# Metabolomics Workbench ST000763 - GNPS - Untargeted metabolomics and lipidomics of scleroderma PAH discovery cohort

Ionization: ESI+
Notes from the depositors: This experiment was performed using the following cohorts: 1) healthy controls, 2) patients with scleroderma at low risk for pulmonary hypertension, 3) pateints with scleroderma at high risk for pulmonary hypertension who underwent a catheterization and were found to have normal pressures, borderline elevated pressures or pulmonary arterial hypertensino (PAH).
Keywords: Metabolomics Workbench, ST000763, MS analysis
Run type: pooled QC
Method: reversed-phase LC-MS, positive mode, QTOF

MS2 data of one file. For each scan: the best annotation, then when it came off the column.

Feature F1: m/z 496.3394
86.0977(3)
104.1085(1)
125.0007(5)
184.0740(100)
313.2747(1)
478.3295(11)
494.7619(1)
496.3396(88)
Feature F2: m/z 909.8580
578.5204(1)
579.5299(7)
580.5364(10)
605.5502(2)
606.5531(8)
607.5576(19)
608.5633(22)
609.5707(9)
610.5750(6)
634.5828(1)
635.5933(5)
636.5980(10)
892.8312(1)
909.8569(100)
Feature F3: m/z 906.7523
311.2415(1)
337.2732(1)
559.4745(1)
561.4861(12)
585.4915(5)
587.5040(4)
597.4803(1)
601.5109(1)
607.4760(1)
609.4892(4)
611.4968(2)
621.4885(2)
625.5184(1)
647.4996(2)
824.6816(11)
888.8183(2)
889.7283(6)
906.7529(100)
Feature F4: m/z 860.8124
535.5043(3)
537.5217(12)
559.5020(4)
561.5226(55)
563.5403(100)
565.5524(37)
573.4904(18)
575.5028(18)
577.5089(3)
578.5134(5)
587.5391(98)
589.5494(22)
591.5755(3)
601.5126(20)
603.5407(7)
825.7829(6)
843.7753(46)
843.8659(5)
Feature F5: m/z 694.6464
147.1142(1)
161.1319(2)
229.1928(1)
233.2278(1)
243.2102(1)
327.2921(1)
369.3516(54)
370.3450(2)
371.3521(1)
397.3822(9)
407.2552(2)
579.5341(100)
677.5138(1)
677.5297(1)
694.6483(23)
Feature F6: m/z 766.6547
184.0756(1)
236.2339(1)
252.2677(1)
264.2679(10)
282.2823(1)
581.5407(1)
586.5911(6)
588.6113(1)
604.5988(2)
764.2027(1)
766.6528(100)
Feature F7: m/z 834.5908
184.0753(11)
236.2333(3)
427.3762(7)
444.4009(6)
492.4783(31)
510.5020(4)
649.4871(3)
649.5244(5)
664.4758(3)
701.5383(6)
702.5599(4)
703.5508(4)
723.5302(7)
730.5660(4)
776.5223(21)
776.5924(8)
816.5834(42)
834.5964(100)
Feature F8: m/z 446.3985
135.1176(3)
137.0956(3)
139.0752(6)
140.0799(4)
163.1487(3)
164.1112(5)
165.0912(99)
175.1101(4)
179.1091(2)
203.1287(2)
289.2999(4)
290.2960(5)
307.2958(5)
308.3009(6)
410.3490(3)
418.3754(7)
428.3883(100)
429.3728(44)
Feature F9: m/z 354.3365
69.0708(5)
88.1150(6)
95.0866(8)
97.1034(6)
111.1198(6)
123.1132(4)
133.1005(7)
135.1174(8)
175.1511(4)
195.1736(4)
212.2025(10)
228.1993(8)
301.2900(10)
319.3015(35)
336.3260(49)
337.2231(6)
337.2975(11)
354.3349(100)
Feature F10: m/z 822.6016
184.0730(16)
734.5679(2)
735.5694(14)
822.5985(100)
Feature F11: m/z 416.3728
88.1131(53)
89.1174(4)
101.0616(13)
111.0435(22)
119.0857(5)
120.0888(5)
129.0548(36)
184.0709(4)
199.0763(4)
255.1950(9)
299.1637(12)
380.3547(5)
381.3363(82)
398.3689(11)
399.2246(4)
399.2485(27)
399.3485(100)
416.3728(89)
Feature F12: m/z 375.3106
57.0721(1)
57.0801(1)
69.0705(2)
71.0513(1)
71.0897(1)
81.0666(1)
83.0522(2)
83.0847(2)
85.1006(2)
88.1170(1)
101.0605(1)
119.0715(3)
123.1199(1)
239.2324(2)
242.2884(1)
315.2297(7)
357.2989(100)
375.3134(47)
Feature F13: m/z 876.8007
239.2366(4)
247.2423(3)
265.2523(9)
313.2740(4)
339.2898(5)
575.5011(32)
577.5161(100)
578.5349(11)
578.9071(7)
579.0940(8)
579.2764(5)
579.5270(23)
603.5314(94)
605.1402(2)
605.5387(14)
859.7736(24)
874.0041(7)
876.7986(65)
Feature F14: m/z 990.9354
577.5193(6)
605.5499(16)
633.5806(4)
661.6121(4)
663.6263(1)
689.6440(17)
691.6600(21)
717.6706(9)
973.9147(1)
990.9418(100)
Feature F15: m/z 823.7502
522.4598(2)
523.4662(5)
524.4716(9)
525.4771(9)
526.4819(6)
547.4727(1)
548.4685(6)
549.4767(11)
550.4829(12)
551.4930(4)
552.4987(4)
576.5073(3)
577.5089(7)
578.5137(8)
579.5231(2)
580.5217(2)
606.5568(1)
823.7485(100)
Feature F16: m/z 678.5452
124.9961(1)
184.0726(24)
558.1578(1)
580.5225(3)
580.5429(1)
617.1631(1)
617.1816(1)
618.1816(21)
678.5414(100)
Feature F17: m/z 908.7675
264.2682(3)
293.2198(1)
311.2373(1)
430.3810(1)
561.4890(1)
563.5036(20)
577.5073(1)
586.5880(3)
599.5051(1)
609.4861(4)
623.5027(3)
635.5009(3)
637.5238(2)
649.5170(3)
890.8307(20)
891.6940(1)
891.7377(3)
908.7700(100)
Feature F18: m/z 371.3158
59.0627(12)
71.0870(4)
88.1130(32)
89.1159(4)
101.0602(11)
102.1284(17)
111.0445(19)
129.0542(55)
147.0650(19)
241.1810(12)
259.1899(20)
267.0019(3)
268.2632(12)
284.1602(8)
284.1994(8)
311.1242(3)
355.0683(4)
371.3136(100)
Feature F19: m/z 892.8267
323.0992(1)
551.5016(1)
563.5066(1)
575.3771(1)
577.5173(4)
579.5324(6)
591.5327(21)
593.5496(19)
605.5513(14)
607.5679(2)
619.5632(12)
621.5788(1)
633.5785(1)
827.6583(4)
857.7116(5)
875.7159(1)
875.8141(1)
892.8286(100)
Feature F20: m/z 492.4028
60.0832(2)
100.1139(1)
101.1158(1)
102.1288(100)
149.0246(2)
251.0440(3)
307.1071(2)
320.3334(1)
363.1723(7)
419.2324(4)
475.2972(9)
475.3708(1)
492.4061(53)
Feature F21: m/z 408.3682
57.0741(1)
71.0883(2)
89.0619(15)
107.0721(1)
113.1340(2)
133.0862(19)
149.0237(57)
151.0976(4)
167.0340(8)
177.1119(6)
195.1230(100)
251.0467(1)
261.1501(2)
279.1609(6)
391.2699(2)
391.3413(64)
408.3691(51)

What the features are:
F1 (496.3394): Ion formula C24H51NO7P+; adduct and structure open. Likely class: Glycerophospholipids. RT 1.4 min.
Peaks:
m/z 496.3396 C24H51NO7P+ precursor
m/z 478.3295 C24H49NO6P+ (loss of H2O)
m/z 184.0740 C5H15NO4P+
m/z 125.0007 C2H6O4P+
F2 (909.8580): Ion formula C56H113N2O6+; adduct and structure open. Another ion of the same compound would help confirm this. Estimated probability 0.96. RT 11.0 min.
Peaks:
m/z 909.8569 C56H113N2O6+ precursor
m/z 636.5980 C40H78NO4+
m/z 610.5750 C38H76NO4+
m/z 608.5633 C38H74NO4+
m/z 605.5502 C34H73N2O6+
F3 (906.7523): Ion formula C58H100NO6+; adduct and structure open. RT 9.9 min.
Peaks:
m/z 906.7529 C58H100NO6+ precursor
m/z 889.7283 C58H97O6+ (loss of NH3)
m/z 824.6816 C52H90NO6+ (loss of C6H10)
m/z 625.5184 C41H69O4+
m/z 621.4885 C41H65O4+
m/z 609.4892 C40H65O4+
m/z 607.4760 C40H63O4+
m/z 587.5040 C38H67O4+
m/z 561.4861 C36H65O4+
m/z 559.4745 C36H63O4+
m/z 337.2732 C21H37O3+
F4 (860.8124): Ion formula C55H106NO5+; adduct and structure open. RT 10.8 min.
Peaks:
m/z 587.5391 C39H71O3+
m/z 578.5134 C36H68NO4+
m/z 575.5028 C37H67O4+
m/z 565.5524 C37H73O3+
m/z 563.5403 C37H71O3+
m/z 561.5226 C37H69O3+
m/z 537.5217 C35H69O3+
F5 (694.6464): [M+NH4]+ of CE 20:2, C47H80O2 (rule-based lipid annotation). RT 11.0 min.
Peaks:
m/z 694.6483 C47H84NO2+ precursor
m/z 397.3822 C29H49+
m/z 369.3516 C27H45+
F6 (766.6547): C46H88NO7+; most likely C46H89NO8 as [M+H-H2O]+. No structure assigned. RT 7.9 min.
Peaks:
m/z 766.6528 C46H88NO7+ precursor
m/z 604.5988 C44H76+•
m/z 588.6113 C40H78NO+
m/z 586.5911 C40H76NO+
m/z 264.2679 C18H34N+
m/z 252.2677 C17H34N+
m/z 184.0756 C12H10NO+
F7 (834.5908): C44H84NO13+; most likely C44H83NO13 as [M+H]+. No structure assigned. Estimated probability 0.91. RT 5.2 min.
Peaks:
m/z 834.5964 C44H84NO13+ precursor
m/z 816.5834 C44H82NO12+ (loss of H2O)
m/z 776.5924 C42H82NO11+ (loss of C2H2O2)
m/z 776.5223 C40H74NO13+ (loss of C4H10)
m/z 723.5302 C38H75O12+
m/z 703.5508 C43H75O7+
m/z 701.5383 C43H73O7+
m/z 649.5244 C36H73O9+
m/z 649.4871 C35H69O10+
m/z 492.4783 C32H62NO2+
m/z 427.3762 C26H51O4+
m/z 184.0753 C12H10NO+
F8 (446.3985): Ion formula C29H52NO2+; adduct and structure open. Another ion of the same compound would help confirm this. Estimated probability 0.92. RT 5.0 min.
Peaks:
m/z 429.3728 C29H49O2+ (loss of NH3)
m/z 428.3883 C29H50NO+ (loss of H2O)
m/z 165.0912 C10H13O2+
m/z 139.0752 C8H11O2+
F9 (354.3365): Ion formula C22H44NO2+; adduct and structure open. RT 2.6 min.
Peaks:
m/z 354.3349 C22H44NO2+ precursor
m/z 336.3260 C22H42NO+ (loss of H2O)
m/z 319.3015 C22H39O+ (loss of H2O + NH3)
m/z 301.2900 C22H37+ (loss of 2 H2O + NH3)
m/z 212.2025 C13H26NO+
m/z 195.1736 C13H23O+
m/z 135.1174 C10H15+
m/z 133.1005 C10H13+
m/z 95.0866 C7H11+
m/z 69.0708 C5H9+
F10 (822.6016): C47H85NO8P+; most likely C47H84NO8P as [M+H]+. No structure assigned. Estimated probability 0.91. RT 6.5 min.
Peaks:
m/z 822.5985 C47H85NO8P+ precursor
m/z 735.5694 C44H80O6P+ (loss of C3H5NO2)
m/z 184.0730 C5H15NO4P+
F11 (416.3728): Ion formula C24H50NO4+; adduct and structure open. RT 3.9 min.
Peaks:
m/z 416.3728 C24H50NO4+ precursor
m/z 399.3485 C24H47O4+ (loss of NH3)
m/z 381.3363 C24H45O3+ (loss of H2O + NH3)
m/z 380.3547 C24H46NO2+ (loss of 2 H2O)
m/z 129.0548 C6H9O3+
m/z 119.0857 C9H11+
m/z 111.0435 C6H7O2+
F12 (375.3106): C21H43O5+; most likely C21H42O5 as [M+H]+. No structure assigned. RT 2.5 min.
Chance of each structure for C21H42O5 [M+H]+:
[3-hydroxy-2,2-bis(hydroxymethyl)propyl] hexadecanoate, CCCCCCCCCCCCCCCC(=O)OCC(CO)(CO)CO: 0.20
not listed: 0.80
Peaks:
m/z 375.3134 C21H43O5+ precursor
m/z 357.2989 C21H41O4+ (loss of H2O)
F13 (876.8007): Ion formula C55H106NO6+; adduct and structure open. RT 10.6 min.
Peaks:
m/z 876.7986 C55H106NO6+ precursor
m/z 859.7736 C55H103O6+ (loss of NH3)
m/z 605.5387 C38H71NO4+•
m/z 577.5161 C37H69O4+
m/z 575.5011 C37H67O4+
m/z 339.2898 C21H39O3+
m/z 265.2523 C18H33O+
F14 (990.9354): Best ion formula, uncertain: C63H124NO6+. RT 11.8 min.
Peaks:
m/z 990.9418 C63H124NO6+ precursor
m/z 691.6600 C45H87O4+
m/z 689.6440 C45H85O4+
m/z 661.6121 C43H81O4+
m/z 633.5806 C41H77O4+
m/z 605.5499 C39H73O4+
m/z 577.5193 C37H69O4+
F15 (823.7502): Best ion formula, uncertain: C50H99N2O6+. Estimated probability 0.58. RT 10.1 min.
Peaks:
m/z 823.7485 C50H99N2O6+ precursor
m/z 578.5137 C36H68NO4+
m/z 577.5089 C36H67NO4+•
m/z 552.4987 C34H66NO4+
m/z 550.4829 C34H64NO4+
m/z 549.4767 C34H63NO4+•
m/z 547.4727 C30H63N2O6+
m/z 526.4819 C32H64NO4+
m/z 524.4716 C32H62NO4+
F16 (678.5452): Level 3: PC O-29:0 | C37H76NO7P | [M+H]+. RT 5.9 min.
Peaks:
m/z 678.5414 C37H77NO7P+ precursor
m/z 184.0726 C5H15NO4P+
F17 (908.7675): triacylglycerol; TG 55:7; C58H98O6; [M+NH4]+. RT 10.2 min.
Peaks:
m/z 908.7700 C58H102NO6+ precursor
m/z 649.5170 C43H69O4+
m/z 637.5238 C42H69O4+
m/z 635.5009 C42H67O4+
m/z 623.5027 C41H67O4+
m/z 609.4861 C40H65O4+
m/z 599.5051 C39H67O4+
m/z 563.5036 C36H67O4+
m/z 561.4890 C36H65O4+
m/z 311.2373 C22H31O+
m/z 264.2682 C18H34N+
F18 (371.3158): C22H43O4+; most likely C22H42O4 as [M+H]+. No structure assigned. RT 13.5 min.
Chance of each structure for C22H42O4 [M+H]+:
Dioctyl adipate, CCCCCCCCOC(=O)CCCCC(=O)OCCCCCCCC: 0.30
Di(2-ethylhexyl) adipate, CCCCC(CC)COC(=O)CCCCC(=O)OCC(CC)CCCC: 0.26
not listed: 0.44
Peaks:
m/z 371.3136 C22H43O4+ precursor
m/z 259.1899 C14H27O4+
m/z 241.1810 C14H25O3+
m/z 147.0650 C6H11O4+
m/z 129.0542 C6H9O3+
m/z 111.0445 C6H7O2+
m/z 101.0602 C5H9O2+
F19 (892.8267): C56H110NO6+; most likely C56H106O6 as [M+NH4]+. No structure assigned. RT 10.9 min.
Peaks:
m/z 892.8286 C56H110NO6+ precursor
m/z 875.8141 C56H107O6+ (loss of NH3)
m/z 619.5632 C40H75O4+
m/z 607.5679 C39H75O4+
m/z 605.5513 C39H73O4+
m/z 593.5496 C38H73O4+
m/z 591.5327 C38H71O4+
m/z 579.5324 C37H71O4+
m/z 577.5173 C37H69O4+
m/z 551.5016 C35H67O4+
F20 (492.4028): Ion formula C28H55NNaO4+; adduct and structure open. Another ion of the same compound would help confirm this. Estimated probability 0.95. RT 2.9 min.
Peaks:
m/z 492.4061 C28H55NNaO4+ precursor
m/z 102.1288 C6H16N+
F21 (408.3682): C22H50NO5+; most likely C22H46O5 as [M+NH4]+. No structure assigned. Estimated probability 0.93. RT 2.5 min.
Chance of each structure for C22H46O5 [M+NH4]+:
2-[2-[2-(2-tetradecoxyethoxy)ethoxy]ethoxy]ethanol, CCCCCCCCCCCCCCOCCOCCOCCOCCO: 0.60
not listed: 0.40
Peaks:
m/z 408.3691 C22H50NO5+ precursor
m/z 391.3413 C22H47O5+ (loss of NH3)
m/z 195.1230 C8H19O5+
m/z 151.0976 C6H15O4+
